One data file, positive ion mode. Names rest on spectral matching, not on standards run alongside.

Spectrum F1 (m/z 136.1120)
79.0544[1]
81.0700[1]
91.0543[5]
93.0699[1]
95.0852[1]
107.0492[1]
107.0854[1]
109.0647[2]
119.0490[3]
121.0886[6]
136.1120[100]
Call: The ion is C9H14N+. Confidence 1.00. Retention time: 245 s.
Assigned peaks: 79.0544 C6H7+ (loss of C3H7N); 81.0700 C6H9+ (loss of C3H5N); 91.0543 C7H7+ (loss of C2H7N); 93.0699 C7H9+ (loss of C2H5N); 95.0852 C7H11+ (loss of C2H3N); 107.0854 C8H11+ (loss of CH3N); 121.0886 C8H11N+•; 136.1120 C9H14N+ precursor

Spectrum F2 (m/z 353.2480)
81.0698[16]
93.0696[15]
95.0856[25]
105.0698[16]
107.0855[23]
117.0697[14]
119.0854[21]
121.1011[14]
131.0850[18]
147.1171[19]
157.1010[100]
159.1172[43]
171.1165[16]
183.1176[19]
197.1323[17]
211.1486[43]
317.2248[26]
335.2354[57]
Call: The ion is C24H33O2+. Likely class: Steroids and steroid derivatives. Confidence 0.99. Retention time: 253 s.
Assigned peaks: 81.0698 C6H9+; 93.0696 C7H9+; 95.0856 C7H11+; 105.0698 C8H9+; 107.0855 C8H11+; 117.0697 C9H9+; 119.0854 C9H11+; 121.1011 C9H13+; 131.0850 C10H11+; 147.1171 C11H15+; 157.1010 C12H13+; 159.1172 C12H15+; 171.1165 C13H15+; 183.1176 C14H15+; 197.1323 C15H17+; 211.1486 C16H19+

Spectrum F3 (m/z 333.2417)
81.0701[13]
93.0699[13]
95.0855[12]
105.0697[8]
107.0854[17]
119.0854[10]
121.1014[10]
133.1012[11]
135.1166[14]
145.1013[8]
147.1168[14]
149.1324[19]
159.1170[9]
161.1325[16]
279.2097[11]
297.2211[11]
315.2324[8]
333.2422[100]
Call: C21H33O3+; most likely C21H32O3 as [M+H]+. No structure assigned. Likely class: Steroids and steroid derivatives. Confidence 0.93. Retention time: 254 s.
Assigned peaks: 81.0701 C6H9+; 93.0699 C7H9+; 95.0855 C7H11+; 105.0697 C8H9+; 107.0854 C8H11+; 119.0854 C9H11+; 121.1014 C9H13+; 133.1012 C10H13+; 135.1166 C10H15+; 145.1013 C11H13+; 147.1168 C11H15+; 149.1324 C11H17+; 159.1170 C12H15+; 161.1325 C12H17+; 279.2097 C21H27+ (loss of 3 H2O); 297.2211 C21H29O+ (loss of 2 H2O); 315.2324 C21H31O2+ (loss of H2O); 333.2422 C21H33O3+ precursor
Structure candidates for C21H32O3 [M+H]+, most likely first: CC12CCC3C(CCC4CC(O)CCC43C)C1CC=C2C(=O)CO (in silico), p=10%; Alfaxalone, CC(=O)C1CCC2C3CCC4CC(O)CCC4(C)C3C(=O)CC12C, p=7%; CC(=O)C1=CC(O)C2C3CCC4CC(O)CCC4(C)C3CCC12C, p=6%; CC(=O)C1CC2C3CCC4CC(O)CCC4(C)C3CCC2(C)C1=O, p=4%; CC(=O)C12OC1CC1C3CCC4CC(O)CCC4(C)C3CCC12C, p=3%; not listed, p=70%

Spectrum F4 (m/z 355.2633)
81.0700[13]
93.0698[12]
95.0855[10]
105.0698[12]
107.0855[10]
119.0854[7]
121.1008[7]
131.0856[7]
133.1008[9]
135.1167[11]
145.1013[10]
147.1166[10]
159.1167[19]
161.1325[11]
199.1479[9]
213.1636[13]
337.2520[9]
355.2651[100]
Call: The ion is C24H35O2+. Likely class: Steroids and steroid derivatives. Confidence 1.00. Retention time: 264 s.
Assigned peaks: 81.0700 C6H9+; 93.0698 C7H9+; 95.0855 C7H11+; 105.0698 C8H9+; 107.0855 C8H11+; 119.0854 C9H11+; 121.1008 C9H13+; 131.0856 C10H11+; 133.1008 C10H13+; 135.1167 C10H15+; 145.1013 C11H13+; 147.1166 C11H15+; 159.1167 C12H15+; 161.1325 C12H17+; 199.1479 C15H19+; 213.1636 C16H21+; 337.2520 C24H33O+ (loss of H2O); 355.2651 C24H35O2+ precursor

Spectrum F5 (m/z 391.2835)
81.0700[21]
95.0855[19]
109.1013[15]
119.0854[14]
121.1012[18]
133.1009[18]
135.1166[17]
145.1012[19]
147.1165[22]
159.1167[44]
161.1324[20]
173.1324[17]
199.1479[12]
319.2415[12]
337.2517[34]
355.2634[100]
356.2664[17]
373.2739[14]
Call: C24H39O4+; most likely C24H38O4 as [M+H]+. No structure assigned. Likely class: Steroids and steroid derivatives. Confidence 0.80. Retention time: 270 s.
Assigned peaks: 81.0700 C6H9+; 95.0855 C7H11+; 109.1013 C8H13+; 119.0854 C9H11+; 121.1012 C9H13+; 133.1009 C10H13+; 135.1166 C10H15+; 145.1012 C11H13+; 147.1165 C11H15+; 159.1167 C12H15+; 161.1324 C12H17+; 173.1324 C13H17+; 199.1479 C15H19+; 319.2415 C24H31+ (loss of H8O4); 337.2517 C24H33O+ (loss of 3 H2O); 355.2634 C24H35O2+ (loss of 2 H2O); 373.2739 C24H37O3+ (loss of H2O)
Structure candidates, most likely first: CC(CCC(=O)O)C1CCC2C3CC(=O)C4CC(O)CCC4(C)C3CCC12C as [M+H]+, p=16%; 3beta,7beta-Dihydroxychol-5-en-24-oic Acid, CC(CCC(=O)O)C1CCC2C3C(O)C=C4CC(O)CCC4(C)C3CCC12C as [M+H]+, p=6%; Muricholic acid, CC(CCC(=O)O)C1CCC2C3C(O)C(O)C4CC(O)CCC4(C)C3CCC12C as [M+H-H2O]+, p=4%; 12alpha-hydroxy-3-oxo-5beta-cholan-24-oate, CC(CCC(=O)O)C1CCC2C3CCC4CC(=O)CCC4(C)C3CC(O)C12C as [M+H]+, p=4%; not listed, p=70%

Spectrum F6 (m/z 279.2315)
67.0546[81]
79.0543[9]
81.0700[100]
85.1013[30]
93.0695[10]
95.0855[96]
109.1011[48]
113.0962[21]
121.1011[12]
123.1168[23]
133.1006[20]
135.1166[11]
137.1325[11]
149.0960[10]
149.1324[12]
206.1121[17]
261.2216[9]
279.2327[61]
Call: The ion is C18H31O2+. Likely class: Fatty Acyls. Confidence 1.00. Retention time: 273 s.
Assigned peaks: 67.0546 C5H7+; 79.0543 C6H7+; 81.0700 C6H9+; 85.1013 C6H13+; 93.0695 C7H9+; 95.0855 C7H11+; 109.1011 C8H13+; 113.0962 C7H13O+; 121.1011 C9H13+; 123.1168 C9H15+; 133.1006 C10H13+; 135.1166 C10H15+; 137.1325 C10H17+; 149.0960 C10H13O+; 149.1324 C11H17+; 261.2216 C18H29O+ (loss of H2O); 279.2327 C18H31O2+ precursor

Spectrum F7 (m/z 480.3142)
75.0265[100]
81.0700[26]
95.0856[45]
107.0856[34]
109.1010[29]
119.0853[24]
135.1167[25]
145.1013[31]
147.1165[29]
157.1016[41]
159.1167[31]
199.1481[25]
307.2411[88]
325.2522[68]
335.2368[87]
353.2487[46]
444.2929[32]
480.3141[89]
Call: C27H46NO4S+; most likely C27H45NO4S as [M+H]+. No structure assigned. Likely class: Steroids and steroid derivatives. Confidence 0.96. Retention time: 282 s.
Assigned peaks: 75.0265 C3H7S+; 81.0700 C6H9+; 95.0856 C7H11+; 107.0856 C8H11+; 109.1010 C8H13+; 119.0853 C9H11+; 135.1167 C10H15+; 145.1013 C11H13+; 147.1165 C11H15+; 157.1016 C12H13+; 159.1167 C12H15+; 199.1481 C15H19+; 325.2522 C23H33O+; 335.2368 C24H31O+; 353.2487 C24H33O2+; 444.2929 C27H42NO2S+ (loss of 2 H2O); 480.3141 C27H46NO4S+ precursor
Structure candidates for C27H45NO4S [M+H]+, most likely first: CSCCNC(=O)C=CC(C)C1CCC2C3C(O)C(O)C4CC(O)CCC4(C)C3CCC12C (in silico), p=11%; CSCCNC(=O)CC=C(C)C1CCC2C3C(O)CC4CC(O)CCC4(C)C3CC(O)C12C (in silico), p=4%; not listed, p=85%

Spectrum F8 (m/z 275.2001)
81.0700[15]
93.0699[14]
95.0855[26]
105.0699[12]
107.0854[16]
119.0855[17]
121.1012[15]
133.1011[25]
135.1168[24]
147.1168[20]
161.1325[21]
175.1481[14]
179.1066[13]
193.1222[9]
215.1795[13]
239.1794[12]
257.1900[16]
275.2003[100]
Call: The ion is C18H27O2+. Confidence 1.00. Retention time: 307 s.
Assigned peaks: 81.0700 C6H9+; 93.0699 C7H9+; 95.0855 C7H11+; 105.0699 C8H9+; 107.0854 C8H11+; 119.0855 C9H11+; 121.1012 C9H13+; 133.1011 C10H13+; 135.1168 C10H15+; 147.1168 C11H15+; 161.1325 C12H17+; 175.1481 C13H19+; 179.1066 C11H15O2+ (loss of C7H12); 193.1222 C12H17O2+ (loss of C6H10); 215.1795 C16H23+ (loss of C2H4O2); 239.1794 C18H23+ (loss of 2 H2O); 257.1900 C18H25O+ (loss of H2O); 275.2003 C18H27O2+ precursor

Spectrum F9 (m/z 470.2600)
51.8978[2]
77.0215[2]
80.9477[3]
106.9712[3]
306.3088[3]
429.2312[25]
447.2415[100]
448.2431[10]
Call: Unassigned. Retention time: 316 s.

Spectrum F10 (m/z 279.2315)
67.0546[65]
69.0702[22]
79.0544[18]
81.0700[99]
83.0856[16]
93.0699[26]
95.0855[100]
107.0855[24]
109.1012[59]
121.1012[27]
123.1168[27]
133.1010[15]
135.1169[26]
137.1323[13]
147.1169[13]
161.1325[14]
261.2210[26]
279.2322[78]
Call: The ion is C18H31O2+. Likely class: Fatty Acyls. Confidence 1.00. Retention time: 318 s.
Assigned peaks: 67.0546 C5H7+; 69.0702 C5H9+; 79.0544 C6H7+; 81.0700 C6H9+; 83.0856 C6H11+; 93.0699 C7H9+; 95.0855 C7H11+; 107.0855 C8H11+; 109.1012 C8H13+; 121.1012 C9H13+; 123.1168 C9H15+; 133.1010 C10H13+; 135.1169 C10H15+; 137.1323 C10H17+; 147.1169 C11H15+; 161.1325 C12H17+; 261.2210 C18H29O+ (loss of H2O); 279.2322 C18H31O2+ precursor

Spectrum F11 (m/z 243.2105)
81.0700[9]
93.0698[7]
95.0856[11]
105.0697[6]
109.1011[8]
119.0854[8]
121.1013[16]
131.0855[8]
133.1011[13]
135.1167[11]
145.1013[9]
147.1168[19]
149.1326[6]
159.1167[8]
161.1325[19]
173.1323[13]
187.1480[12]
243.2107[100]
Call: The ion is C18H27+. Confidence 1.00. Retention time: 319 s.
Assigned peaks: 81.0700 C6H9+; 93.0698 C7H9+; 95.0856 C7H11+; 105.0697 C8H9+; 109.1011 C8H13+; 119.0854 C9H11+; 121.1013 C9H13+; 131.0855 C10H11+; 133.1011 C10H13+; 135.1167 C10H15+; 145.1013 C11H13+ (loss of C7H14); 147.1168 C11H15+ (loss of C7H12); 149.1326 C11H17+ (loss of C7H10); 159.1167 C12H15+ (loss of C6H12); 161.1325 C12H17+ (loss of C6H10); 173.1323 C13H17+ (loss of C5H10); 187.1480 C14H19+ (loss of C4H8); 243.2107 C18H27+ precursor

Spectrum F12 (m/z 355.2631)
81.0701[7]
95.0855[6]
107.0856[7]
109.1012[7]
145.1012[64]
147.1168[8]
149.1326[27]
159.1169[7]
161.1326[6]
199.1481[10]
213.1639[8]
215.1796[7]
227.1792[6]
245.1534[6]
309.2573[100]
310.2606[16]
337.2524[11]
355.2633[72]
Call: The ion is C24H35O2+. Likely class: Steroids and steroid derivatives. Confidence 1.00. Retention time: 326 s.
Assigned peaks: 81.0701 C6H9+; 95.0855 C7H11+; 107.0856 C8H11+; 109.1012 C8H13+; 145.1012 C11H13+; 147.1168 C11H15+; 149.1326 C11H17+; 159.1169 C12H15+; 161.1326 C12H17+; 199.1481 C15H19+; 213.1639 C16H21+; 215.1796 C16H23+; 227.1792 C17H23+; 245.1534 C16H21O2+; 309.2573 C23H33+ (loss of CH2O2); 337.2524 C24H33O+ (loss of H2O); 355.2633 C24H35O2+ precursor

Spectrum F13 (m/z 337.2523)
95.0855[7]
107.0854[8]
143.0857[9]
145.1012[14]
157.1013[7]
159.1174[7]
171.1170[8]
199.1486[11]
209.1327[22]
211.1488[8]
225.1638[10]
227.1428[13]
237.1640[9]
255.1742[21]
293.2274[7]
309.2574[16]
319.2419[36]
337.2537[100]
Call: The ion is C24H33O+. Confidence 0.90. Retention time: 326 s.
Assigned peaks: 95.0855 C7H11+; 107.0854 C8H11+; 143.0857 C11H11+; 145.1012 C11H13+; 157.1013 C12H13+; 159.1174 C12H15+; 171.1170 C13H15+; 199.1486 C15H19+; 209.1327 C16H17+; 211.1488 C16H19+; 225.1638 C17H21+; 227.1428 C16H19O+; 237.1640 C18H21+; 255.1742 C18H23O+ (loss of C6H10); 293.2274 C22H29+ (loss of C2H4O); 309.2574 C23H33+ (loss of CO); 319.2419 C24H31+ (loss of H2O); 337.2537 C24H33O+ precursor

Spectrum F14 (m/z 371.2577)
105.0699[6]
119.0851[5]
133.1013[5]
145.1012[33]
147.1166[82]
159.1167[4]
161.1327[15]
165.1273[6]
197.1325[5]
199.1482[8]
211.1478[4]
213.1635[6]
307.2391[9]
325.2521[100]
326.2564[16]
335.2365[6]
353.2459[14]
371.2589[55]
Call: The ion is C24H35O3+. Likely class: Steroids and steroid derivatives. Confidence 1.00. Retention time: 330 s.
Assigned peaks: 105.0699 C8H9+; 119.0851 C9H11+; 133.1013 C10H13+; 145.1012 C11H13+; 147.1166 C11H15+; 161.1327 C12H17+; 165.1273 C11H17O+; 197.1325 C15H17+; 199.1482 C15H19+; 211.1478 C16H19+; 213.1635 C16H21+; 325.2521 C23H33O+ (loss of CH2O2); 335.2365 C24H31O+ (loss of 2 H2O); 371.2589 C24H35O3+ precursor

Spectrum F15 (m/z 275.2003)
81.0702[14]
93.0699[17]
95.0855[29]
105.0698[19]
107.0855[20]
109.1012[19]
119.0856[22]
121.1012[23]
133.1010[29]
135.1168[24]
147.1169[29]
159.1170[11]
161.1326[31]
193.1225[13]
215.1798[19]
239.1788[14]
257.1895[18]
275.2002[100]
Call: The ion is C18H27O2+. Likely class: Fatty Acyls. Confidence 1.00. Retention time: 344 s.
Assigned peaks: 81.0702 C6H9+; 93.0699 C7H9+; 95.0855 C7H11+; 105.0698 C8H9+; 107.0855 C8H11+; 109.1012 C8H13+; 119.0856 C9H11+; 121.1012 C9H13+; 133.1010 C10H13+; 135.1168 C10H15+; 147.1169 C11H15+; 159.1170 C12H15+; 161.1326 C12H17+; 193.1225 C12H17O2+ (loss of C6H10); 215.1798 C16H23+ (loss of C2H4O2); 239.1788 C18H23+ (loss of 2 H2O); 257.1895 C18H25O+ (loss of H2O); 275.2002 C18H27O2+ precursor

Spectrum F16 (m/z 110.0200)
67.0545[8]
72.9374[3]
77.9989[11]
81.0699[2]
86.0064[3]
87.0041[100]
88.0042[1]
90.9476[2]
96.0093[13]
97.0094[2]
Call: No annotation. Retention time: 348 s.

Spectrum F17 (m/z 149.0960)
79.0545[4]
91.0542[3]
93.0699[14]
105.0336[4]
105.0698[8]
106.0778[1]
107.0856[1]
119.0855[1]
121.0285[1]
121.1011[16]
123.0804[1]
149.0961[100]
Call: The ion is C10H13O+. Confidence 1.00. Retention time: 350 s.
Assigned peaks: 79.0545 C6H7+ (loss of C4H6O); 91.0542 C7H7+ (loss of C3H6O); 93.0699 C7H9+ (loss of C3H4O); 105.0336 C7H5O+ (loss of C3H8); 105.0698 C8H9+ (loss of C2H4O); 107.0856 C8H11+ (loss of C2H2O); 119.0855 C9H11+ (loss of CH2O); 121.1011 C9H13+ (loss of CO); 123.0804 C8H11O+ (loss of C2H2); 149.0961 C10H13O+ precursor

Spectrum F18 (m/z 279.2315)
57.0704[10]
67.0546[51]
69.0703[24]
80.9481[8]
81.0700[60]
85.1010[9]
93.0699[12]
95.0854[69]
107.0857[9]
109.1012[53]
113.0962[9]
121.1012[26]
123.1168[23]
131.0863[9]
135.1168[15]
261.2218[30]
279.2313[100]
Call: The ion is C18H31O2+. Likely class: Fatty Acyls. Confidence 1.00. Retention time: 352 s.
Assigned peaks: 57.0704 C4H9+; 67.0546 C5H7+; 69.0703 C5H9+; 81.0700 C6H9+; 85.1010 C6H13+; 93.0699 C7H9+; 95.0854 C7H11+; 107.0857 C8H11+; 109.1012 C8H13+; 113.0962 C7H13O+; 121.1012 C9H13+; 123.1168 C9H15+; 131.0863 C10H11+; 135.1168 C10H15+; 261.2218 C18H29O+ (loss of H2O); 279.2313 C18H31O2+ precursor

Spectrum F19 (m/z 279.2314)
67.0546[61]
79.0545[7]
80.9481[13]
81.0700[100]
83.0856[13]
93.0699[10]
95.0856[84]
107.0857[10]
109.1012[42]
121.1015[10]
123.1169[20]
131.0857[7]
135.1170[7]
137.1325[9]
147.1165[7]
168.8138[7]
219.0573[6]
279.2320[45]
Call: The ion is C18H31O2+. Likely class: Fatty Acyls. Confidence 1.00. Retention time: 382 s.
Assigned peaks: 67.0546 C5H7+; 79.0545 C6H7+; 81.0700 C6H9+; 83.0856 C6H11+; 93.0699 C7H9+; 95.0856 C7H11+; 107.0857 C8H11+; 109.1012 C8H13+; 121.1015 C9H13+; 123.1169 C9H15+; 131.0857 C10H11+; 135.1170 C10H15+; 137.1325 C10H17+; 147.1165 C11H15+; 279.2320 C18H31O2+ precursor

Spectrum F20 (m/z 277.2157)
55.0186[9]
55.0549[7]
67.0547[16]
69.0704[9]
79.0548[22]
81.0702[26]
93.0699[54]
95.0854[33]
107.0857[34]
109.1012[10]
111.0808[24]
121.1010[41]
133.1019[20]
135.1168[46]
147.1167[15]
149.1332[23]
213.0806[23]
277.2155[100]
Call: The ion is C18H29O2+. Likely class: Fatty Acyls. Confidence 1.00. Retention time: 385 s.
Assigned peaks: 55.0186 C3H3O+; 55.0549 C4H7+; 67.0547 C5H7+; 69.0704 C5H9+; 79.0548 C6H7+; 81.0702 C6H9+; 93.0699 C7H9+; 95.0854 C7H11+; 107.0857 C8H11+; 109.1012 C8H13+; 111.0808 C7H11O+; 121.1010 C9H13+; 133.1019 C10H13+; 135.1168 C10H15+; 147.1167 C11H15+; 149.1332 C11H17+; 277.2155 C18H29O2+ precursor

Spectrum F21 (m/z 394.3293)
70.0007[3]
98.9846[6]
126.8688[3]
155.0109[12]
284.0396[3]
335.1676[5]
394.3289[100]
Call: Unassigned. Retention time: 397 s.

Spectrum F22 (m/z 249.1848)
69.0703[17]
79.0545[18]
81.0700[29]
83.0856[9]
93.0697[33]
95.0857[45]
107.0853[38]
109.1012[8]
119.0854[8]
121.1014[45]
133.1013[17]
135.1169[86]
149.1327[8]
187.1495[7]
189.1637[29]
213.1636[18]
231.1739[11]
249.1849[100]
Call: The ion is C16H25O2+. Confidence 1.00. Retention time: 403 s.
Assigned peaks: 69.0703 C5H9+; 79.0545 C6H7+; 81.0700 C6H9+; 83.0856 C6H11+; 93.0697 C7H9+; 95.0857 C7H11+; 107.0853 C8H11+; 109.1012 C8H13+; 119.0854 C9H11+; 121.1014 C9H13+; 133.1013 C10H13+; 135.1169 C10H15+; 149.1327 C11H17+; 189.1637 C14H21+ (loss of C2H4O2); 213.1636 C16H21+ (loss of 2 H2O); 231.1739 C16H23O+ (loss of H2O); 249.1849 C16H25O2+ precursor

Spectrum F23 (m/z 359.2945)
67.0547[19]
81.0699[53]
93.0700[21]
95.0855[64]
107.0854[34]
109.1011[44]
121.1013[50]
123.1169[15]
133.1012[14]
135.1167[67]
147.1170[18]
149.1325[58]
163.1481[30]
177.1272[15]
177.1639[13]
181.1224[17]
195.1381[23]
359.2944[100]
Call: C24H40O3, seen as [M+H-H2O]+. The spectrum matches Lithocholic acid, CC(CCC(=O)O)C1CCC2C3CCC4CC(O)CCC4(C)C3CCC12C (MSI level 2). (Lipids and lipid-like molecules / Steroids and steroid derivatives). Retention time: 407 s.
Assigned peaks: 67.0547 C5H7+; 81.0699 C6H9+; 93.0700 C7H9+; 95.0855 C7H11+; 107.0854 C8H11+; 109.1011 C8H13+; 121.1013 C9H13+; 123.1169 C9H15+; 133.1012 C10H13+; 135.1167 C10H15+; 147.1170 C11H15+; 149.1325 C11H17+; 163.1481 C12H19+; 177.1272 C12H17O+; 177.1639 C13H21+; 181.1224 C11H17O2+; 195.1381 C12H19O2+; 359.2944 C24H39O2+ precursor

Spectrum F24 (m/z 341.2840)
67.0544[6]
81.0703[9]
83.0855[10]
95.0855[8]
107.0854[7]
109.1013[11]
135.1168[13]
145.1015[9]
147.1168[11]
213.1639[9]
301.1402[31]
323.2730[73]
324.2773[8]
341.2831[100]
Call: The ion is C24H37O+. Confidence 0.99. Retention time: 407 s.
Assigned peaks: 67.0544 C5H7+; 81.0703 C6H9+; 83.0855 C6H11+; 95.0855 C7H11+; 107.0854 C8H11+; 109.1013 C8H13+; 135.1168 C10H15+; 145.1015 C11H13+; 147.1168 C11H15+; 213.1639 C16H21+; 323.2730 C24H35+ (loss of H2O); 341.2831 C24H37O+ precursor
Structure candidates, most likely first: C#CCC(C)C1CCC2C3CC=C4CC(O)CCC4(C)C3CCC12C as [M+H]+, p=6%; CC(CCCO)C1CCC2C3C(=O)CC4CC(O)CCC4(C)C3CCC12C as [M+H-2H2O]+, p=6%; Lithocholic acid, CC(CCC(=O)O)C1CCC2C3CCC4CC(O)CCC4(C)C3CCC12C as [M+H-2H2O]+, p=5%; not listed, p=83%

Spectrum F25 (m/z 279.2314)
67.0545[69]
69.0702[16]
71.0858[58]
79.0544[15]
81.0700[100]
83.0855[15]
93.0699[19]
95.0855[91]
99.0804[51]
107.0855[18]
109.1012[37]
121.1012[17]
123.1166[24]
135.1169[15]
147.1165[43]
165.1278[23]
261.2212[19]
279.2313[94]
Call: The ion is C18H31O2+. Likely class: Fatty Acyls. May be an in-source fragment. Confidence 1.00. Retention time: 408 s.
Assigned peaks: 67.0545 C5H7+; 69.0702 C5H9+; 71.0858 C5H11+; 79.0544 C6H7+; 81.0700 C6H9+; 83.0855 C6H11+; 93.0699 C7H9+; 95.0855 C7H11+; 99.0804 C6H11O+; 107.0855 C8H11+; 109.1012 C8H13+; 121.1012 C9H13+; 123.1166 C9H15+; 135.1169 C10H15+; 147.1165 C11H15+; 165.1278 C11H17O+; 261.2212 C18H29O+ (loss of H2O); 279.2313 C18H31O2+ precursor

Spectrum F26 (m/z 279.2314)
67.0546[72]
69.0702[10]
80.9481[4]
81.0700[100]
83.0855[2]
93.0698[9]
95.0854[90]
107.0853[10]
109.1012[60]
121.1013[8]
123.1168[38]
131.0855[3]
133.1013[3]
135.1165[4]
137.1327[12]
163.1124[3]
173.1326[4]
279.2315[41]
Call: The ion is C18H31O2+. Likely class: Fatty Acyls. Confidence 1.00. Retention time: 446 s.
Assigned peaks: 67.0546 C5H7+; 69.0702 C5H9+; 81.0700 C6H9+; 93.0698 C7H9+; 95.0854 C7H11+; 107.0853 C8H11+; 109.1012 C8H13+; 121.1013 C9H13+; 123.1168 C9H15+; 137.1327 C10H17+; 279.2315 C18H31O2+ precursor

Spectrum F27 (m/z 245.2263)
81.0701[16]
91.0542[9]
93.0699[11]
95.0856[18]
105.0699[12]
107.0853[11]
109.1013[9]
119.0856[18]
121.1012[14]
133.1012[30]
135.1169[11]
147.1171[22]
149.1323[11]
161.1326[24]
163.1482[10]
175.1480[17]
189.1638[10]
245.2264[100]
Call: The ion is C18H29+. Confidence 1.00. Retention time: 471 s.
Assigned peaks: 81.0701 C6H9+; 91.0542 C7H7+; 93.0699 C7H9+; 95.0856 C7H11+; 105.0699 C8H9+; 107.0853 C8H11+; 109.1013 C8H13+; 119.0856 C9H11+; 121.1012 C9H13+; 133.1012 C10H13+; 135.1169 C10H15+; 147.1171 C11H15+ (loss of C7H14); 149.1323 C11H17+ (loss of C7H12); 161.1326 C12H17+ (loss of C6H12); 163.1482 C12H19+ (loss of C6H10); 175.1480 C13H19+ (loss of C5H10); 189.1638 C14H21+ (loss of C4H8); 245.2264 C18H29+ precursor

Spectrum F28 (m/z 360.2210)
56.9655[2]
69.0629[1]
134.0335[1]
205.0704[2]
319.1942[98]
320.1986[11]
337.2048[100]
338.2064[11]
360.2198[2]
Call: Unknown. Retention time: 473 s.

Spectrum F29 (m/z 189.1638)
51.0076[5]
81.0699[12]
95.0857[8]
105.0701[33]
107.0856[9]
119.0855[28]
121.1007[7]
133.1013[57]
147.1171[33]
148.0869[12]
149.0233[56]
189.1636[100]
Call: The ion is C14H21+. Confidence 1.00. Retention time: 476 s.
Assigned peaks: 81.0699 C6H9+; 95.0857 C7H11+ (loss of C7H10); 105.0701 C8H9+ (loss of C6H12); 107.0856 C8H11+ (loss of C6H10); 119.0855 C9H11+ (loss of C5H10); 121.1007 C9H13+ (loss of C5H8); 133.1013 C10H13+ (loss of C4H8); 147.1171 C11H15+ (loss of C3H6); 189.1636 C14H21+ precursor
Structure candidates for C14H22O [M+H-H2O]+, most likely first: C=C(C)C1CCC2(C)CCC(O)C=C2C1, p=4%; CC1=CC2(C=CC(C)O2)C(C(C)C)CC1, p=3%; 7,7-dimethyl-6-methylidenetricyclo[6.2.1.01,5]undecan-3-ol, C=C1C2CC(O)CC23CCC(C3)C1(C)C, p=3%; not listed, p=90%

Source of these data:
Species: Rattus
Acquired on: Q Exactive
Preparation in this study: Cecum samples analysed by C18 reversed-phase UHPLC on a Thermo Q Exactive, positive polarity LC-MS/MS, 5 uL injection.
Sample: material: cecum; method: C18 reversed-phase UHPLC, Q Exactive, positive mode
Dataset: SEED - Rat Cecum
